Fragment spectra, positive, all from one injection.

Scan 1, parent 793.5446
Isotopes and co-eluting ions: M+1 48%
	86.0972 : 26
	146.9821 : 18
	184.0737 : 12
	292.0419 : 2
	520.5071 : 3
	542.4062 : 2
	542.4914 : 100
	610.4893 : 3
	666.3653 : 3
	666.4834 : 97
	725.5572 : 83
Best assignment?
No annotation. Retention 8.1 min. CE 25.

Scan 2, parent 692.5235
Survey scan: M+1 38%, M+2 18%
	86.0970 : 2
	184.0735 : 100 (C5H15NO4P+)
	692.5204 : 2 (C37H75NO8P+ (precursor))
What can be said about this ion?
Fragments are those of a phosphatidylcholine. Mass fits PC 29:0, C37H74NO8P, as [M+H]+. Sum composition; the individual chains are not resolved. Retention 7.6 min. CE 25.

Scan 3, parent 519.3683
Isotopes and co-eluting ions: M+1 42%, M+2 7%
	81.0341 : 16 (C5H5O+)
	81.0704 : 8 (C6H9+)
	83.0499 : 32 (C5H7O+)
	83.0863 : 13 (C6H11+)
	85.0290 : 7 (C4H5O2+)
	85.1018 : 15 (C6H13+)
	95.0861 : 21 (C7H11+)
	107.0858 : 20 (C8H11+)
	109.1015 : 13 (C8H13+)
	111.0445 : 61 (C6H7O2+)
	111.1169 : 5 (C8H15+)
	119.0857 : 24 (C9H11+)
	123.1168 : 5 (C9H15+)
	129.0549 : 100 (C6H9O3+)
	133.0652 : 15 (C9H9O+)
	135.0807 : 64 (C9H11O+)
	239.2367 : 16
	311.2587 : 4
	367.2845 : 6
	385.2941 : 15
What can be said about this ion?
Best ion formula, uncertain: C31H51O6+. Retention 6.5 min. CE 25.

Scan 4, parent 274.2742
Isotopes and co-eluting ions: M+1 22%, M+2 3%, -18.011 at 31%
	88.0761 : 2 (C4H10NO+)
	150.0721 : 2
	179.9781 : 2
	256.2641 : 2 (C16H34NO+ (loss of H2O))
	274.2741 : 100 (C16H36NO2+ (precursor))
Which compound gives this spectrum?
The ion is C16H36NO2+. Retention 6.3 min. CE 25.
Possible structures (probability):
Palmitic acid, CCCCCCCCCCCCCCCC(=O)O as [M+NH4]+, p=30%
Lauryldiethanolamine, CCCCCCCCCCCCN(CCO)CCO as [M+H]+, p=15%
not listed, p=55%

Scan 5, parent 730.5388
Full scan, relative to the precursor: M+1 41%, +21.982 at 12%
	86.0971 : 4 (C5H12N+)
	125.0001 : 2
	184.0735 : 100 (C5H15NO4P+)
	730.5356 : 3 (C40H77NO8P+ (precursor))
What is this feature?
The ion is C40H77NO8P+. Class: Glycerophospholipids. Retention 7.4 min. CE 25.

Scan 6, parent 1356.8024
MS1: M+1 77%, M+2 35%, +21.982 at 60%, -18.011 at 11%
	84.0452 : 3
	126.0552 : 17 (C6H8NO2+)
	138.0553 : 10 (C7H8NO2+)
	144.0658 : 12 (C6H10NO3+)
	168.0659 : 7 (C8H10NO3+)
	186.0764 : 42 (C8H12NO4+)
	204.0869 : 100 (C8H14NO5+)
	252.2689 : 3
	264.2688 : 39
	274.0923 : 21
	282.2793 : 4
	292.1027 : 9
	366.1400 : 9
	502.4988 : 5 (C29H64N3O3+)
	520.5096 : 19
	682.5662 : 4
	844.6112 : 2
	1047.6749 : 2
What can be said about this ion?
The ion is C65H118N3O26+. Class: Sphingolipids. Retention 6.6 min. CE 25.

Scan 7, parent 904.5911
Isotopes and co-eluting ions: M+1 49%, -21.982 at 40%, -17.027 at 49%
	90.9766 : 27
	107.0871 : 25 (C8H11+)
	579.4123 : 89 (C30H59O10+)
	627.5341 : 100
	802.6299 : 28
Annotation?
PI 38:4, C47H83O13P, [M+NH4]+; phosphatidylinositol by its class-specific fragments. Retention 7.7 min. CE 25.

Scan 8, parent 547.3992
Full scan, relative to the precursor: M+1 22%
	81.0343 : 13 (C5H5O+)
	81.0709 : 10 (C6H9+)
	83.0499 : 34 (C5H7O+)
	83.0862 : 11 (C6H11+)
	84.0460 : 5
	85.0291 : 13 (C4H5O2+)
	85.1019 : 14 (C6H13+)
	95.0861 : 23 (C7H11+)
	97.1018 : 13 (C7H13+)
	107.0861 : 21 (C8H11+)
	109.1022 : 13 (C8H13+)
	111.0444 : 65 (C6H7O2+)
	111.1174 : 7 (C8H15+)
	119.0857 : 20 (C9H11+)
	129.0549 : 100 (C6H9O3+)
	133.0652 : 15 (C9H9O+)
	135.0806 : 69 (C9H11O+)
	267.2684 : 12
	384.6845 : 5
	395.3144 : 9
	413.3261 : 14
	447.8378 : 6
What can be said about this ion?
The ion is C33H55O6+. Retention 7.7 min. CE 25.

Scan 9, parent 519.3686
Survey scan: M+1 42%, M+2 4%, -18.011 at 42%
	79.0685 : 13
	81.0342 : 21 (C5H5O+)
	81.0707 : 23 (C6H9+)
	83.0498 : 43 (C5H7O+)
	83.0863 : 32 (C6H11+)
	85.1017 : 35 (C6H13+)
	95.0864 : 41 (C7H11+)
	97.1018 : 14 (C7H13+)
	107.0860 : 18 (C8H11+)
	109.1013 : 24 (C8H13+)
	111.0445 : 100 (C6H7O2+)
	119.0862 : 34 (C9H11+)
	123.1171 : 24 (C9H15+)
	129.0549 : 91 (C6H9O3+)
	135.0809 : 72 (C9H11O+)
	239.2367 : 31
	269.0845 : 12
	285.8463 : 15
	385.2942 : 25
What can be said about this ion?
Best ion formula, uncertain: C31H51O6+. Retention 6.0 min. CE 25.

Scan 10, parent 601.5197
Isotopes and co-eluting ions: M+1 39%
	81.0707 : 38 (C6H9+)
	83.0863 : 17 (C6H11+)
	93.0704 : 11 (C7H9+)
	95.0863 : 50 (C7H11+)
	97.1018 : 24 (C7H13+)
	109.1017 : 30 (C8H13+)
	123.1172 : 14 (C9H15+)
	265.2534 : 13 (C18H33O+)
	285.3293 : 11
	392.7265 : 12
	494.9946 : 12
	601.5192 : 100 (C39H69O4+ (precursor))
Best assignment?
The ion is C39H69O4+. Retention 7.4 min. CE 25.

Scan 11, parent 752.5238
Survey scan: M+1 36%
	86.0969 : 9 (C5H12N+)
	184.0735 : 100 (C5H15NO4P+)
	579.2714 : 10
	645.4752 : 5
Identity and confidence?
The ion is C42H75NO8P+. Retention 6.4 min. CE 25.

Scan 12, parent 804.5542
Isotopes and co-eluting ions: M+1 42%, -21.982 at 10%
	86.0971 : 5 (C5H12N+)
	184.0735 : 100 (C5H15NO4P+)
	804.5476 : 3
What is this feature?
PC 38:7, C46H78NO8P, [M+H]+; phosphatidylcholine by its class-specific fragments. Retention 7.1 min. CE 25.

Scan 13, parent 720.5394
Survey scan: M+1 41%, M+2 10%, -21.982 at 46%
	80.0552 : 2
	80.0601 : 6
	91.0333 : 1
	133.1144 : 1
	184.0739 : 1
	486.3219 : 1 (C26H46O8+•)
	588.2203 : 2
	720.5391 : 100 (C40H75NNaO8+ (precursor))
What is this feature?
[M+Na]+ of HexCer 34:2;O2, C40H75NO8. Another ion of the same compound would help confirm this. Retention 7.5 min. CE 25.

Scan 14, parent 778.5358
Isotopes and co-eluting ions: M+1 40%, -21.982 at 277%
	81.0706 : 3
	86.0971 : 37 (C5H12N+)
	95.0861 : 5 (C7H11+)
	146.9820 : 100 (C2H5NaO4P+)
	184.0735 : 51
	207.9985 : 12 (C3H8NNaO6P+)
	453.4863 : 4
	506.4523 : 4
	573.4885 : 22 (C35H66NaO4+)
	595.4703 : 86
	637.9095 : 3
	719.4612 : 45
	778.5367 : 40 (C42H78NNaO8P+ (precursor))
What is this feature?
Likely formula C42H78NO8P ([M+Na]+, ion C42H78NNaO8P+). Class: Glycerophospholipids. Retention 7.9 min. CE 25.

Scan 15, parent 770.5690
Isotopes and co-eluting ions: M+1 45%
	86.0972 : 4 (C5H12N+)
	184.0735 : 100 (C5H15NO4P+)
	770.5703 : 3 (C43H81NO8P+ (precursor))
Best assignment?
Likely formula C43H80NO8P ([M+H]+, ion C43H81NO8P+). Retention 8.1 min. CE 25.

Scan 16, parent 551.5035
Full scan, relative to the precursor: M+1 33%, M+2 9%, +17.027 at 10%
	81.0705 : 22 (C6H9+)
	83.0863 : 23 (C6H11+)
	85.1020 : 23 (C6H13+)
	95.0861 : 46 (C7H11+)
	97.1018 : 16 (C7H13+)
	109.1015 : 30 (C8H13+)
	123.1171 : 18 (C9H15+)
	210.8791 : 8
	239.2370 : 13
	347.0548 : 9
	551.5033 : 100 (C35H67O4+ (precursor))
Which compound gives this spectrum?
The ion is C35H67O4+. Class: Glycerolipids. Retention 8.0 min. CE 25.

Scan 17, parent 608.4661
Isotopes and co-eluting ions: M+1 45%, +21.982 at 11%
	86.0971 : 10 (C5H12N+)
	104.1076 : 73 (C5H14NO+)
	184.0735 : 100 (C5H15NO4P+)
	590.4501 : 10
	608.4628 : 26 (C32H67NO7P+ (precursor))
Which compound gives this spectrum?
[M+H]+ of LPC 24:0, C32H66NO7P. Retention 6.7 min. CE 25.

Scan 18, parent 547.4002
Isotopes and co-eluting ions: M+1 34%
	75.0391 : 18
	81.0706 : 27 (C6H9+)
	83.0497 : 34 (C5H7O+)
	83.0867 : 19 (C6H11+)
	85.1018 : 37 (C6H13+)
	95.0861 : 35 (C7H11+)
	97.1021 : 30 (C7H13+)
	107.0862 : 21 (C8H11+)
	107.8713 : 17
	109.1018 : 31 (C8H13+)
	111.0449 : 100 (C6H7O2+)
	115.0175 : 17
	119.0859 : 26 (C9H11+)
	129.0547 : 86 (C6H9O3+)
	135.0803 : 92 (C9H11O+)
	137.1330 : 26 (C10H17+)
	254.2991 : 17
	267.2687 : 40
	282.2022 : 16
	298.9256 : 18
	452.8897 : 17
	498.5303 : 16
What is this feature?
The ion is C33H55O6+. Retention 7.3 min. CE 25.

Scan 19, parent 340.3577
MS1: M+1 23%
	88.0763 : 3 (C4H10NO+)
	185.9838 : 2
	246.1007 : 2
	254.2863 : 2 (C17H36N+ (loss of C5H10O))
	340.3578 : 100 (C22H46NO+ (precursor))
What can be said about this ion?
The ion is C22H46NO+. Retention 5.9 min. CE 25.
Possible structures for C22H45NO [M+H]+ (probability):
Docosanamide, CCCCCCCCCCCCCCCCCCCCCC(N)=O, p=27%
4-octadecylmorpholine, CCCCCCCCCCCCCCCCCCN1CCOCC1, p=4%
not listed, p=69%

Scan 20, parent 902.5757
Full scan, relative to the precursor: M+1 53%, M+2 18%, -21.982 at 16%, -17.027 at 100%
	81.0707 : 8 (C6H9+)
	95.0863 : 8 (C7H11+)
	107.0866 : 7 (C8H11+)
	183.1471 : 9
	203.1797 : 8 (C15H23+)
	211.1453 : 8
	229.1378 : 8
	339.2898 : 30
	379.9907 : 8
	406.2405 : 9 (C26H32NO3+)
	526.6961 : 8
	625.5195 : 100 (C34H74O7P+)
	632.1867 : 9
	637.8760 : 8
Identity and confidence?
Lipid: PI 38:5 (C47H81O13P, [M+NH4]+). Sum composition; the individual chains are not resolved. Retention 7.2 min. CE 25.

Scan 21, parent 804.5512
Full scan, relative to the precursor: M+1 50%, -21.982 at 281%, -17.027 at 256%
	86.0972 : 33 (C5H12N+)
	146.9819 : 100 (C2H5NaO4P+)
	184.0736 : 9
	400.9884 : 4
	410.4711 : 4
	482.3923 : 3
	599.5051 : 19
	621.4858 : 85
	706.4929 : 4
	745.4772 : 39
	804.5490 : 29 (C44H80NNaO8P+ (precursor))
Which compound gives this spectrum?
Likely formula C44H80NO8P ([M+Na]+, ion C44H80NNaO8P+). Retention 7.9 min. CE 25.

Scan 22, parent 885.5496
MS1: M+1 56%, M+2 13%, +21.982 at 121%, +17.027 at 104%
	79.0551 : 9 (C6H7+)
	81.0705 : 16 (C6H9+)
	93.0704 : 14 (C7H9+)
	95.0860 : 23 (C7H11+)
	97.1021 : 9 (C7H13+)
	105.0706 : 7 (C8H9+)
	107.0859 : 12 (C8H11+)
	109.1015 : 21 (C8H13+)
	119.0859 : 14 (C9H11+)
	121.1016 : 11 (C9H13+)
	123.1171 : 7 (C9H15+)
	133.1012 : 9 (C10H13+)
	145.1019 : 8 (C11H13+)
	163.1482 : 7 (C12H19+)
	203.1798 : 9 (C15H23+)
	269.2263 : 15
	339.2894 : 83
	343.2635 : 8
	393.3015 : 8 (C24H41O4+)
	476.3269 : 7
	625.5195 : 100 (C34H74O7P+)
	773.2292 : 8
Annotation?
Likely formula C47H81O13P ([M+H]+, ion C47H82O13P+). Class: Glycerophospholipids. Retention 7.2 min. CE 25.

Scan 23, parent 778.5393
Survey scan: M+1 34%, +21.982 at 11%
	86.0970 : 3
	108.9447 : 2
	124.9995 : 4
	125.9965 : 2
	184.0735 : 100 (C5H15NO4P+)
	314.3404 : 3
	318.1111 : 3
	635.9851 : 3
	771.4166 : 3
Identity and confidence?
Lipid: PC 36:6 (C44H76NO8P, [M+H]+). Only the total of carbons and double bonds is known. Retention 6.9 min. CE 25.

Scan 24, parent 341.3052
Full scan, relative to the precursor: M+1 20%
	83.0862 : 37 (C6H11+)
	87.1138 : 37
	95.0862 : 80 (C7H11+)
	97.1019 : 51 (C7H13+)
	141.0915 : 44 (C8H13O2+)
	296.2719 : 34
	333.8631 : 36
	341.3054 : 100 (C21H41O3+ (precursor))
Annotation?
The ion is C21H41O3+. Retention 7.6 min. CE 25.

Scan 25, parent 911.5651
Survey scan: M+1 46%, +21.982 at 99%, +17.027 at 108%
	79.0549 : 11 (C6H7+)
	81.0707 : 16 (C6H9+)
	91.0548 : 11 (C7H7+)
	93.0702 : 8 (C7H9+)
	95.0860 : 18 (C7H11+)
	97.1016 : 7 (C7H13+)
	105.0707 : 7 (C8H9+)
	109.1016 : 10 (C8H13+)
	117.0702 : 7 (C9H9+)
	119.0863 : 6 (C9H11+)
	131.0860 : 11 (C10H11+)
	145.1013 : 7 (C11H13+)
	155.0108 : 10 (C3H8O5P+)
	157.1014 : 7 (C12H13+)
	267.2671 : 7
	311.2367 : 8 (C15H36O4P+)
	341.3047 : 25
	367.2661 : 11 (C25H35O2+)
	498.8038 : 7
	651.4315 : 8
	651.5352 : 100 (C36H76O7P+)
	785.5094 : 10
Annotation?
[M+H]+ of PI 40:6, C49H83O13P. Retention 8.0 min. CE 25.

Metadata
Organism: Homo sapiens
Instrument: Thermo Q Exactive Orbitrap
Run details: blank injection
Method: positive ion mode
Genotype: control shRNA (shNC)
Strain: RCC4
Medium: DMEM with 10% fetal bovine serum
Extract: methanol-chloroform lipid extraction
Material: renal cancer cells
Dataset: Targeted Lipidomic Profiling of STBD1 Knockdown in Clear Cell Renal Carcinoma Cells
